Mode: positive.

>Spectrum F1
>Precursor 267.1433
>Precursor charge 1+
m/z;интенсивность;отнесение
55.0186;39;
73.0290;215;C3H5O2+
74.0607;70;
89.0602;116;C4H9O2+
99.0444;999;C5H7O2+
117.0184;151;C4H5O4+
117.0548;157;C5H9O3+
120.0809;140;
133.0859;27;
161.0807;95;C7H13O4+
166.0861;35;
249.1338;46;C11H21O6+ (loss of H2O)
ID: The ion is best explained as C11H23O7+. tR 2.4 min. Energy setting: 35.

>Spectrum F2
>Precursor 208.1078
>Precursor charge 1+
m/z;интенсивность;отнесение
57.0705;24;
70.0658;35;
96.0812;91;C6H10N+
121.0762;30;
135.0805;67;C9H11O+ (loss of CH3N3O)
149.0708;447;C8H9N2O+ (loss of C2H5NO)
152.1069;317;C9H14NO+ (loss of CN2O)
165.1391;25;
185.0764;37;
191.0814;999;C10H11N2O2+ (loss of NH3)
191.1177;36;
208.1079;81;C10H14N3O2+ precursor
ID: Composition C10H14N3O2+; not identified further. tR 2.8 min. Energy setting: 35.
Chance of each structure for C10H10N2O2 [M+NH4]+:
0.26 4-acetyl-1,3-dihydroquinoxalin-2-one, CC(=O)N1CC(=O)Nc2ccccc21
0.03 N-(2-Oxoindolin-6-yl)acetamide, CC(=O)Nc1ccc2c(c1)NC(=O)C2
0.71 something else

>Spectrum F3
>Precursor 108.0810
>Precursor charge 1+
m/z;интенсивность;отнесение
54.9178;7;
67.0549;14;C5H7+ (loss of C2H3N)
80.0583;9;
90.8858;7;
93.0577;32;C6H7N+•
108.0811;999;C7H10N+ precursor
ID: Composition C7H10N+; not identified further. tR 2.1 min. Energy setting: 35.

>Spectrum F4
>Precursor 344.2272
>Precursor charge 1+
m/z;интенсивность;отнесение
87.0446;34;
89.0602;999;C4H9O2+ (piece *CCOCCO)
107.0705;30;
130.0862;30;
131.0856;26;
133.0859;588;C6H13O3+ (piece *CCOCCOCCO)
177.1121;180;C8H17O4+ (piece *CCOCCOCCOCCO)
221.1382;37;
239.1486;37;
240.2316;22;
241.2353;61;
273.1847;28;
283.1749;38;
327.2009;744;
ID: Best structure, with high confidence: heptaethylene glycol, OCCOCCOCCOCCOCCOCCOCCO (C14H30O8, [M+NH4]+). tR 2.0 min. Energy setting: 35.
Chance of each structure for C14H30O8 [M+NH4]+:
0.94 heptaethylene glycol, OCCOCCOCCOCCOCCOCCOCCO
0.06 something else

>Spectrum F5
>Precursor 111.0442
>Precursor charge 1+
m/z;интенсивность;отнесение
55.0185;11;C3H3O+ (loss of C3H4O)
55.0550;94;C4H7+ (loss of C2O2)
65.0392;12;C5H5+ (loss of CH2O2)
67.0548;11;C5H7+ (loss of CO2)
70.0658;9;
83.0496;49;C5H7O+ (loss of CO)
93.0452;13;
93.0703;5;
111.0443;999;C6H7O2+ precursor
ID: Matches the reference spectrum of Hydroquinone. Formula C6H6O2, ion [M+H]+, structure Oc1ccc(O)cc1. Class: Benzenoids / Phenols. tR 2.4 min. Energy setting: 35.

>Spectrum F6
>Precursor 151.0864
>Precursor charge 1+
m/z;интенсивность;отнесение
67.0549;11;
79.0548;11;
89.0602;142;
91.0547;33;
93.0577;89;C6H7N+•
105.0702;31;
106.0654;117;C7H8N+ (loss of CH3NO)
107.0493;11;
108.0810;858;C7H10N+ (loss of HNCO)
109.0649;30;
123.0807;30;
123.0914;16;
134.0600;248;C8H8NO+ (loss of NH3)
151.0864;999;C8H11N2O+ precursor
ID: C8H11N2O+; most likely C8H10N2O as [M+H]+. No structure assigned. tR 2.3 min. Energy setting: 35.
Chance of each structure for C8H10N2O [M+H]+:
0.16 (4-methylphenyl)urea, Cc1ccc(NC(N)=O)cc1
0.05 (3-methylphenyl)urea, Cc1cccc(NC(N)=O)c1
0.05 (2-methylphenyl)urea, Cc1ccccc1NC(N)=O
0.74 something else

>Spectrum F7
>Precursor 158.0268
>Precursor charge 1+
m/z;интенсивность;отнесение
53.0393;102;C4H5+
72.0814;30;
77.0392;42;C6H5+ (loss of H3NO2S)
81.0340;14;
95.0495;999;C6H7O+ (loss of HNOS)
95.0859;24;
98.0606;14;
98.0967;17;
105.0450;370;
112.0759;25;
118.0653;22;
140.0707;21;
141.0004;603;C6H5O2S+ (loss of NH3)
158.0273;17;C6H8NO2S+ precursor
ID: Composition C6H8NO2S+; not identified further. Class: Benzene and substituted derivatives. tR 2.5 min. Energy setting: 35.

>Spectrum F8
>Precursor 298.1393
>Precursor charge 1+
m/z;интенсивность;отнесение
87.0446;53;C4H7O2+
89.0602;178;C4H9O2+
107.0705;257;C4H11O3+
149.0708;999;C8H9N2O+
175.0500;99;
192.0766;661;C9H10N3O2+
193.0608;51;C9H9N2O3+
193.0971;173;C10H13N2O2+
210.0869;37;
219.0761;285;C11H11N2O3+ (loss of C2H9NO2)
236.1027;195;C11H14N3O3+ (loss of C2H6O2)
255.1336;470;C12H19N2O4+ (loss of HNCO)
281.1131;46;C13H17N2O5+ (loss of NH3)
298.1392;39;C13H20N3O5+ precursor
ID: C13H20N3O5+; most likely C13H19N3O5 as [M+H]+. No structure assigned. Class: Benzene and substituted derivatives. tR 2.3 min. Energy setting: 35.

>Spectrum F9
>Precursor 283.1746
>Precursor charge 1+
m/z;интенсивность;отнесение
87.0445;21;C4H7O2+
89.0602;999;C4H9O2+ (piece *CCOCCO)
107.0706;54;
130.0863;42;
133.0859;502;C6H13O3+ (piece *CCOCCOCCO)
151.0963;15;C6H15O4+ (piece *OCCOCCOCCO)
177.0656;15;
177.1120;142;C8H17O4+ (piece *CCOCCOCCOCCO)
195.1227;32;C8H19O5+ (piece *OCCOCCOCCOCCO)
239.1487;29;C10H23O6+ (loss of C2H4O)
283.1748;196;C12H27O7+ precursor
ID: Putatively Hexaethylene glycol (C12H26O7, [M+H]+): OCCOCCOCCOCCOCCOCCO. (Organooxygen compounds). tR 1.9 min. Energy setting: 35.

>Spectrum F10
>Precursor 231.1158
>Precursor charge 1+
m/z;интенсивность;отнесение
55.0550;40;C4H7+
69.0706;20;
72.0814;999;C4H10N+
83.0496;29;
86.0969;488;C5H12N+
95.0495;21;
97.0652;22;
132.1018;57;C6H14NO2+ (loss of C4H5NS)
141.0002;20;
158.0270;26;
171.1165;42;
173.0445;19;
185.1649;27;
214.0890;32;
ID: Composition C10H19N2O2S+; not identified further. tR 2.2 min. Energy setting: 35.

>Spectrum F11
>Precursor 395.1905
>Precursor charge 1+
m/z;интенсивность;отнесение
71.8938;85;
79.0547;163;C6H7+
81.0705;712;C6H9+
95.0860;812;C7H11+
120.0807;102;
123.0806;943;C8H11O+
141.0911;611;C8H13O2+
144.8101;74;
168.9521;92;
197.1173;350;C11H17O3+
215.1279;999;C11H19O4+
226.7516;94;
351.3373;91;
387.7049;75;
ID: Formula C17H30O10 ([M+H]+), rings plus double bonds: 3. No structure assigned. tR 2.5 min. Energy setting: 35.

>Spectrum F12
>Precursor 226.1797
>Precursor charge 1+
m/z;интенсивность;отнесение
69.0705;100;C5H9+
81.0704;191;C6H9+
83.0861;195;C6H11+
93.0703;83;C7H9+
95.0859;159;C7H11+
97.1015;122;C7H13+
103.0757;72;C5H11O2+
107.0858;115;C8H11+
121.1012;94;C9H13+
163.1480;187;C12H19+ (loss of CH5NO2)
180.1744;354;C12H22N+ (loss of CH2O2)
181.1583;71;C12H21O+ (loss of CH3NO)
198.1851;87;C12H24NO+ (loss of CO)
226.1796;999;C13H24NO2+ precursor
ID: Composition C13H24NO2+; not identified further. tR 1.8 min. Energy setting: 35.

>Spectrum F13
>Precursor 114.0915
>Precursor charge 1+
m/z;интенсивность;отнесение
68.0502;6;C4H6N+ (loss of C2H6O)
69.0706;37;C5H9+ (loss of CH3NO)
71.0861;5;C5H11+ (loss of HNCO)
72.0814;6;C4H10N+ (loss of C2H2O)
79.0548;59;C6H7+ (loss of H2O + NH3)
96.0812;52;C6H10N+ (loss of H2O)
97.0652;21;C6H9O+ (loss of NH3)
114.0916;999;C6H12NO+ precursor
ID: Composition C6H12NO+; not identified further. tR 2.1 min. Energy setting: 35.

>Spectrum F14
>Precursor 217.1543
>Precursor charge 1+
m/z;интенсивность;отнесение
55.0550;54;C4H7+
72.0814;999;C4H10N+
83.0497;29;
101.0600;28;
111.0443;71;C6H7O2+
118.0863;36;
129.0547;40;C6H9O3+ (loss of C4H12N2)
155.0701;112;
157.1012;17;
171.1491;19;
173.0807;89;
181.0855;17;
199.1516;17;
217.1565;122;C10H21N2O3+ precursor
ID: C10H21N2O3+; most likely C10H20N2O3 as [M+H]+. No structure assigned. Class: Carboxylic acids and derivatives. tR 2.3 min. Energy setting: 35.

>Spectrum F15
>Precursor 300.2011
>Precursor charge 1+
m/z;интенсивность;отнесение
87.0446;27;
89.0602;999;C4H9O2+ (piece *CCOCCO)
107.0704;24;
114.0916;17;
130.0863;21;
133.0859;511;C6H13O3+ (piece *CCOCCOCCO)
151.0967;10;
177.1120;179;
195.1224;41;C8H19O5+ (piece *OCCOCCOCCOCCO)
220.0771;18;
221.1378;10;
239.1487;33;
283.1747;879;
300.2034;40;C12H30NO7+ precursor
ID: Best structure, with high confidence: Hexaethylene glycol, OCCOCCOCCOCCOCCOCCO (C12H26O7, [M+NH4]+). Class: Organooxygen compounds. tR 2.0 min. Energy setting: 35.
Chance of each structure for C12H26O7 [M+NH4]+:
0.95 Hexaethylene glycol, OCCOCCOCCOCCOCCOCCO
0.05 something else

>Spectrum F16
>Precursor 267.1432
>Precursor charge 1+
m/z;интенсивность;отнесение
55.0186;36;
73.0291;180;C3H5O2+
74.0607;84;
89.0602;88;C4H9O2+
98.9845;55;
99.0444;999;C5H7O2+
117.0183;46;C4H5O4+
117.0548;163;C5H9O3+
120.0809;111;
161.0807;98;C7H13O4+
166.0860;42;
214.8204;61;
214.8337;39;
249.1345;55;C11H21O6+ (loss of H2O)
ID: Best formula C11H22O7 as [M+H]+; not identified further. tR 3.0 min. Energy setting: 35.

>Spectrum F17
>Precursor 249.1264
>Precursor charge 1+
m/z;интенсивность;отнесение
55.0551;68;C4H7+
56.0502;119;C3H6N+
61.0113;44;
72.0814;999;C4H10N+
93.0703;56;
95.0859;33;
99.0444;167;
104.0531;287;C4H10NS+
133.0318;34;C5H9O2S+
150.0583;257;C5H12NO2S+ (loss of C5H9NO)
161.0959;34;
201.1234;33;C9H17N2O3+ (loss of CH4S)
214.8580;134;
249.1263;155;C10H21N2O3S+ precursor
ID: Level 3: C10H20N2O3S | [M+H]+ | CSCCC(NC(=O)C(N)C(C)C)C(=O)O or isomer. Compound class: Organic acids and derivatives / Carboxylic acids and derivatives. tR 2.3 min. Energy setting: 35.

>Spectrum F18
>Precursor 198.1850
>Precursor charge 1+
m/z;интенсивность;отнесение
55.0550;11;C4H7+
57.0706;10;C4H9+
69.0706;19;C5H9+
71.0862;7;C5H11+
81.0704;10;C6H9+
83.0862;26;C6H11+
97.1018;17;C7H13+
100.0760;8;C5H10NO+ (loss of C7H14)
107.0858;8;C8H11+ (loss of C4H13NO)
114.0916;8;C6H12NO+ (loss of C6H12)
136.1204;7;
163.1483;11;C12H19+ (loss of H2O + NH3)
180.1102;15;
198.1853;999;C12H24NO+ precursor
ID: Composition C12H24NO+; not identified further. tR 1.9 min. Energy setting: 35.
Chance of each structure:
0.06 Azacyclotridecan-2-one, O=C1CCCCCCCCCCCN1 as [M+H]+
0.04 12-Aminododecanoic acid, NCCCCCCCCCCCC(=O)O as [M+H-H2O]+
0.90 something else

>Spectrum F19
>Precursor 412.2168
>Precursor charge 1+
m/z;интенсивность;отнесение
59.0612;65;
81.0705;504;C6H9+
86.0968;76;
95.0860;583;C7H11+
114.0916;139;
123.0806;775;C8H11O+
141.0910;373;C8H13O2+
184.0737;108;C9H12O4+•
197.1174;290;C11H17O3+
215.1278;999;C11H19O4+
224.9005;53;
243.9283;60;
340.2591;114;
377.6985;58;
ID: Composition C17H34NO10+; not identified further. tR 2.5 min. Energy setting: 35.

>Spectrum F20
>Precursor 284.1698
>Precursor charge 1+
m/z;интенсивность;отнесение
55.0186;29;
73.0290;187;C3H5O2+
89.0602;113;C4H9O2+
99.0444;999;C5H7O2+
117.0184;156;C4H5O4+
117.0548;155;C5H9O3+
133.0859;35;
161.0807;130;
205.1068;10;
239.1391;10;
249.0972;30;
249.1328;196;C11H21O6+ (loss of H2O + NH3)
267.1077;48;
267.1434;188;
ID: C11H26NO7+; most likely C11H22O7 as [M+NH4]+. No structure assigned. tR 2.4 min. Energy setting: 35.
Chance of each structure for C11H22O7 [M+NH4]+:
0.10 O=C(O)CCOCCOCCOCCOCCO (in silico)
0.05 O=C(CCOCCOCCOCCO)OCCO (in silico)
0.85 something else

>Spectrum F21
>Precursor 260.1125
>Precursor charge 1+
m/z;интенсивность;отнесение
72.0813;63;C4H10N+
86.0970;167;C5H12N+
122.0600;59;C7H8NO+
130.0496;72;C5H8NO3+
136.0754;65;C8H10NO+
143.1177;43;
147.0762;176;
152.0704;190;C8H10NO2+
154.0858;98;C8H12NO2+
164.0704;58;C9H10NO2+ (loss of C2H8O4)
182.0807;100;C9H12NO3+ (loss of C2H6O3)
214.1073;198;C10H16NO4+ (loss of CH2O2)
224.0921;97;C11H14NO4+ (loss of 2 H2O)
260.1126;999;C11H18NO6+ precursor
ID: C11H18NO6+; most likely C11H17NO6 as [M+H]+. No structure assigned. Class: Carboxylic acids and derivatives. tR 2.8 min. Energy setting: 35.

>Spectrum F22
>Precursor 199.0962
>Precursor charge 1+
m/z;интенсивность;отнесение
55.0550;34;
72.0815;31;
74.0971;62;
81.0704;23;
83.0497;35;
83.0861;34;
89.0602;209;C4H9O2+
95.0495;26;
97.0652;31;
100.0761;23;
111.0443;999;C6H7O2+ (loss of C4H8O2)
113.0598;28;
155.0702;200;C8H11O3+ (loss of C2H4O)
199.0966;76;C10H15O4+ precursor
ID: Composition C10H15O4+; not identified further. tR 2.4 min. Energy setting: 35.

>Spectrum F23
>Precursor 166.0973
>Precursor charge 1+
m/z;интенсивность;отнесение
100.0247;23;
102.0222;29;
106.0655;60;C7H8N+ (loss of CH4N2O)
107.0494;35;
118.0352;18;
120.0327;29;
120.0809;66;
121.0762;56;C7H9N2+ (loss of CH3NO)
123.0916;25;
124.0758;72;C7H10NO+ (loss of CH2N2)
134.0474;14;
143.0300;27;
149.0709;999;C8H9N2O+ (loss of NH3)
166.0975;102;C8H12N3O+ precursor
ID: C8H12N3O+; most likely C8H11N3O as [M+H]+. No structure assigned. tR 3.0 min. Energy setting: 35.
Chance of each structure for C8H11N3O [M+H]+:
0.25 (3-amino-4-methylphenyl)urea, Cc1ccc(NC(N)=O)cc1N
0.11 (5-amino-2-methylphenyl)urea, Cc1ccc(N)cc1NC(N)=O
0.03 (3-amino-2-methylphenyl)urea, Cc1c(N)cccc1NC(N)=O
0.61 something else

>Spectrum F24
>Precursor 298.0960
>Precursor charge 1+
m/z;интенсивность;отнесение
61.0114;48;C2H5S+
87.0446;87;
89.0602;44;
107.0705;38;
131.0339;32;
136.0617;999;C5H6N5+
149.0708;131;
175.0965;23;
192.0765;80;
193.0971;23;
219.0763;32;
236.1024;31;
255.1337;76;
298.0964;122;C11H16N5O3S+ precursor
ID: [M+H]+ of C11H15N5O3S. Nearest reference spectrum 5'-methylthioadenosine, CSCC1OC(n2cnc3c(N)ncnc32)C(O)C1O; the fit is partial, so an isomer is as likely. (Nucleosides, nucleotides, and analogues / 5-deoxyribonucleosides). tR 2.5 min. Energy setting: 35.

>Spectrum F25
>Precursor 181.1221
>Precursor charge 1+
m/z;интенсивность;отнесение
57.0707;148;C4H9+
83.0497;238;C5H7O+ (loss of C6H10O)
93.0703;164;C7H9+ (loss of C4H8O2)
95.0495;126;C6H7O+ (loss of C5H10O)
97.0652;140;C6H9O+ (loss of C5H8O)
107.0859;166;C8H11+ (loss of C3H6O2)
121.0649;760;C8H9O+ (loss of C3H8O)
121.1014;228;C9H13+ (loss of C2H4O2)
125.0598;664;C7H9O2+ (loss of C4H8)
135.0804;317;C9H11O+ (loss of C2H6O)
139.0752;183;C8H11O2+ (loss of C3H6)
163.0752;218;
163.1116;999;C11H15O+ (loss of H2O)
181.1222;697;C11H17O2+ precursor
ID: C11H17O2+; most likely C11H16O2 as [M+H]+. No structure assigned. tR 2.1 min. Energy setting: 35.
Chance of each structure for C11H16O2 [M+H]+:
0.34 Dihydroactinidiolide, CC1(C)CCCC2(C)OC(=O)C=C12
0.05 4-(4-methylpent-3-enyl)-2,3-dihydropyran-6-one, CC(C)=CCCC1=CC(=O)OCC1
0.61 something else

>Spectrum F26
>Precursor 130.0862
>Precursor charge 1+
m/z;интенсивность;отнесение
57.0706;185;C4H9+ (loss of C2H3NO2)
58.0659;527;C3H8N+ (loss of C3H4O2)
67.0548;105;C5H7+ (loss of CH5NO2)
69.0705;131;C5H9+ (loss of CH3NO2)
70.0658;115;C4H8N+ (loss of C2H4O2)
71.0134;93;C3H3O2+ (loss of C3H9N)
71.0497;149;C4H7O+ (loss of C2H5NO)
74.0971;377;C4H12N+ (loss of C2O2)
84.0813;393;C5H10N+ (loss of CH2O2)
86.0604;135;C4H8NO+ (loss of C2H4O)
95.0496;90;C6H7O+ (loss of H2O + NH3)
112.0759;753;C6H10NO+ (loss of H2O)
113.0598;104;C6H9O2+ (loss of NH3)
130.0863;999;C6H12NO2+ precursor
ID: Composition C6H12NO2+; not identified further. tR 2.9 min. Energy setting: 35.

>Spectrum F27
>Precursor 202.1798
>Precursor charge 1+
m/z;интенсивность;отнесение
57.0706;11;
62.0607;146;C2H8NO+
67.0549;6;C5H7+
81.0704;8;C6H9+
83.0860;7;C6H11+
84.0814;8;C5H10N+ tetrahydropyridinium (piperidine type)
85.0653;35;C5H9O+
86.0969;7;
102.0917;411;C5H12NO+
123.1170;25;C9H15+ (loss of C2H9NO2)
146.1174;12;C7H16NO2+ (loss of C4H8)
202.1799;999;C11H24NO2+ precursor
ID: Level 2: 4-Hydroxy-1-(2-hydroxyethyl)-2,2,6,6-tetramethylpiperidine | C11H23NO2 | [M+H]+ | CC1(C)CC(O)CC(C)(C)N1CCO. tR 2.4 min. Energy setting: 35.

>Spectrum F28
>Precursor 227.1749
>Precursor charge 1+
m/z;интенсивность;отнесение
55.0550;58;C4H7+
67.0549;30;
79.0548;35;
83.0861;77;C6H11+
96.0812;49;C6H10N+
97.1016;71;C7H13+
100.1124;999;C6H14N+
107.0858;32;
114.0915;39;
125.0962;94;C8H13O+
135.0804;23;
189.1120;50;
209.1647;273;C12H21N2O+ (loss of H2O)
227.1750;830;C12H23N2O2+ precursor
ID: Composition C12H23N2O2+; not identified further. tR 2.4 min. Energy setting: 35.

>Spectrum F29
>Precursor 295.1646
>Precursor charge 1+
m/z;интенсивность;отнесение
69.0705;33;
86.0969;999;C5H12N+
91.0546;43;C7H7+
99.0445;30;
119.0493;57;C8H7O+
121.0648;25;
132.1019;13;
136.0756;784;C8H10NO+
145.0495;18;
165.0545;36;C9H9O3+
182.0811;110;C9H12NO3+
249.1597;27;C14H21N2O2+ (loss of CH2O2)
278.1388;17;
295.1655;172;C15H23N2O4+ precursor
ID: Level 2: Ile-Tyr | C15H22N2O4 | [M+H]+ | CCC(C)C(N)C(=O)NC(Cc1ccc(O)cc1)C(=O)O A positional isomer or stereoisomer could give the same spectrum. tR 2.3 min. Energy setting: 35.

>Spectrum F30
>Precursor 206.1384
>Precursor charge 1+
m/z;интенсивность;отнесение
58.0659;120;C3H8N+
67.0549;25;C5H7+
69.0705;32;C5H9+
74.0243;105;C2H4NO2+
76.0763;995;C3H10NO+
85.0653;57;C5H9O+
95.0496;54;C6H7O+
102.0553;254;C4H8NO2+ (piece *C(=O)NCCCO)
103.0755;51;C5H11O2+ (piece *C(O)C(C)(C)CO)
116.0530;38;
170.1174;161;C9H16NO2+ (loss of 2 H2O)
188.1280;328;C9H18NO3+ (loss of H2O)
191.1428;30;
206.1386;999;C9H20NO4+ precursor
ID: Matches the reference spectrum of Dexpanthenol. Formula C9H19NO4, ion [M+H]+, structure CC(C)(CO)C(O)C(=O)NCCCO. tR 2.5 min. Energy setting: 35.

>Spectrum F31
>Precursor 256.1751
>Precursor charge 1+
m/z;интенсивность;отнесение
57.0706;19;
81.0704;14;
87.0448;18;
89.0602;940;C4H9O2+ (piece *CCOCCO)
107.0707;56;C4H11O3+ (piece *OCCOCCO)
130.0865;33;
133.0859;529;C6H13O3+ (piece *CCOCCOCCO)
151.0967;42;C6H15O4+ (piece *OCCOCCOCCO)
177.1123;100;C8H17O4+ (piece *CCOCCOCCOCCO)
195.1228;44;C8H19O5+ (piece *OCCOCCOCCOCCO)
220.7893;44;
235.0854;16;
239.1487;999;C10H23O6+ (loss of NH3)
256.1777;24;C10H26NO6+ precursor
ID: Best structure, with high confidence: pentaethylene glycol, OCCOCCOCCOCCOCCO (C10H22O6, [M+NH4]+). Class: Organooxygen compounds. tR 2.1 min. Energy setting: 35.
Chance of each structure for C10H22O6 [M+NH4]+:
0.91 pentaethylene glycol, OCCOCCOCCOCCOCCO
0.09 something else

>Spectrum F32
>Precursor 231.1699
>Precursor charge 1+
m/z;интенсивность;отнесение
55.0550;39;C4H7+
72.0814;999;C4H10N+
86.0969;646;C5H12N+
117.0700;17;
118.0865;18;
129.0696;15;
132.1018;48;C6H14NO2+ (loss of C5H9NO)
141.0002;16;
158.0267;24;
171.1165;28;
185.1648;33;C10H21N2O+ (loss of CH2O2)
213.1275;18;
214.0895;19;
231.1701;158;C11H23N2O3+ precursor
ID: [M+H]+, C11H22N2O3, C(N)(C(=O)NC(C(=O)O)C(C)CC)C(C)C, ValylIsoleucine [level 2] Stereochemistry is not determined. tR 2.0 min. Energy setting: 35.

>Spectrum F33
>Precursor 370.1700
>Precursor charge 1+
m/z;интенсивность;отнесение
73.0290;476;C3H5O2+
89.0602;83;C4H9O2+
99.0443;25;
113.0236;34;
133.0859;28;
139.0387;31;
141.0545;34;
157.0495;71;C7H9O4+
185.0443;999;C8H9O5+
215.9159;48;
247.0803;25;
289.1278;67;
317.1229;27;
335.1330;447;
ID: C14H28NO10+; most likely C14H24O10 as [M+NH4]+. No structure assigned. tR 2.3 min. Energy setting: 35.

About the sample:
Mass spectrometer: Q Exactive
Preparation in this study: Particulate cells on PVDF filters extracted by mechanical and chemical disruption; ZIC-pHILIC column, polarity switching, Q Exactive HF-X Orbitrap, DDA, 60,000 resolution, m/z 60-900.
Sample metadata: latitude and longitude as deposited: 48.15 N, 123.01 W; time: 96 hours; treatment: 13C7,15N-labelled homarine; dose: 90 nM; material: marine particulate matter on filter; method: HILIC positive mode DDA; setting: Puget Sound seawater, 8 m depth, summer
Data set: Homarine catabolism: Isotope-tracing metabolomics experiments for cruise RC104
